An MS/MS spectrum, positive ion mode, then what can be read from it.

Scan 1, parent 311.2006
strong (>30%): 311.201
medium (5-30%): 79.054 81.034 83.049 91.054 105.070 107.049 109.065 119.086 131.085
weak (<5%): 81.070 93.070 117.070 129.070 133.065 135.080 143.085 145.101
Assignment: C21H27O2+; most likely C21H26O2 as [M+H]+. No structure assigned. Likely class: Steroids and steroid derivatives. Estimated probability 0.97.
Possible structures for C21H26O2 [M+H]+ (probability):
0.30 Gestodene, C#CC1(O)C=CC2C3CCC4=CC(=O)CCC4C3CCC21CC
0.09 C#CC1(O)CCC2C3CCC4=CC(=O)CCC4C3C3CCC21C3
0.04 C#CC1(O)C2CC2C2C3CCC4=CC(=O)CCC4C3CCC21C
0.04 C#CC1(O)CCC2C3CCC4=CC(=O)CCC4C3C(=C)CC21C
0.03 C#CC1(O)C(=C)CC2C3CCC4=CC(=O)CCC4C3CCC21C
0.50 other
Peak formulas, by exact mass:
311.201 C21H27O2+ (precursor)
145.101 C11H13+
143.085 C11H11+
135.080 C9H11O+
133.065 C9H9O+
131.085 C10H11+
129.070 C10H9+
119.086 C9H11+
117.070 C9H9+
109.065 C7H9O+
107.049 C7H7O+
105.070 C8H9+
93.070 C7H9+
91.054 C7H7+
83.049 C5H7O+
81.070 C6H9+
81.034 C5H5O+
79.054 C6H7+
